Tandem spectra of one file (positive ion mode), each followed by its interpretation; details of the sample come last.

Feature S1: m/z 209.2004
peak_list = [(95.0594, 22, "C5H7N2+"), (96.0684, 97), (97.0717, 12), (109.0755, 137, "C6H9N2+"), (110.0822, 26), (123.0922, 36, "C7H11N2+ (loss of C6H14)"), (124.0944, 5), (137.1068, 10, "C8H13N2+ (loss of C5H12)"), (150.0680, 7), (151.1201, 12), (207.1873, 6), (209.2008, 1000, "precursor")]
Interpretation: C13H25N2+ fits the precursor and fragments; [M+H]+ of C13H24N2. Structure not assigned. RT 110 s.

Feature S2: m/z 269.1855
peak_list = [(76.9121, 25), (106.0131, 25), (108.0676, 39), (109.0756, 177, "C6H9N2+"), (110.0788, 43), (123.0569, 25), (123.0925, 67, "C7H11N2+"), (124.0611, 24), (126.0575, 26), (131.0994, 26), (134.0965, 26), (134.9710, 35), (151.1228, 57, "C9H15N2+"), (153.0218, 34), (153.1014, 25), (160.9889, 36), (163.1119, 33), (165.1381, 55, "C10H17N2+"), (168.1359, 29), (180.9438, 24), (194.1781, 34), (195.1065, 26), (195.1859, 420, "C12H23N2+ (loss of C2H2O3)"), (195.2188, 35), (196.1896, 43), (207.1855, 59, "C13H23N2+ (loss of CH2O3)"), (210.1485, 30), (215.0844, 24), (221.2008, 48), (223.1806, 1000, "C13H23N2O+ (loss of CH2O2)"), (224.1855, 225), (227.0419, 51), (229.0807, 25), (233.1658, 37), (249.1897, 41), (269.1861, 405, "precursor")]
Interpretation: Ion C14H25N2O3+, likely [M+H]+ of C14H24N2O3; structure open. RT 97 s.

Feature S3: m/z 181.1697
peak_list = [(88.0290, 5), (95.0601, 172, "C5H7N2+ (loss of C6H14)"), (96.0662, 27), (97.0730, 8), (97.9666, 6), (98.0610, 6), (109.0772, 34), (110.0768, 8), (115.1432, 5), (119.0839, 5), (123.0920, 5), (126.1554, 5), (136.9507, 9), (142.8231, 6), (179.1527, 12), (181.1694, 1000, "precursor")]
Interpretation: Ion C11H21N2+, likely [M+H]+ of C11H20N2; structure open. RT 98 s.

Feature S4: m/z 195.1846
peak_list = [(95.0610, 27, "C5H7N2+"), (96.0677, 159), (97.0713, 9), (106.0354, 6), (109.0757, 169, "C6H9N2+ (loss of C6H14)"), (110.0801, 35), (123.0914, 14, "C7H11N2+ (loss of C5H12)"), (125.1061, 10, "C7H13N2+ (loss of C5H10)"), (135.0468, 6), (193.1790, 7), (195.1853, 1000)]
Interpretation: Ion formula C12H23N2+; adduct and structure open. RT 103 s.

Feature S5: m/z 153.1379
peak_list = [(95.0473, 85), (96.0810, 88, "C6H10N+ (loss of C3H7N)"), (98.0840, 97), (108.0797, 58, "C7H10N+ (loss of C2H7N)"), (111.0885, 78), (113.9645, 91), (114.1407, 85), (116.0044, 77), (123.0909, 134, "C7H11N2+ (loss of C2H6)"), (125.1068, 194, "C7H13N2+ (loss of C2H4)"), (134.0077, 108), (135.1006, 94), (138.1139, 65), (153.1379, 1000, "precursor")]
Interpretation: Ion formula C9H17N2+; adduct and structure open. Likely class: Azepanes. RT 81 s.

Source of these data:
Mass spectrometer: maXis
Study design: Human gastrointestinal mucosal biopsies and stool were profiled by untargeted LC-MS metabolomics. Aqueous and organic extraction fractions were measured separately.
Method: aqueous extract, maXis
Run type: blank
Study: Human dataset
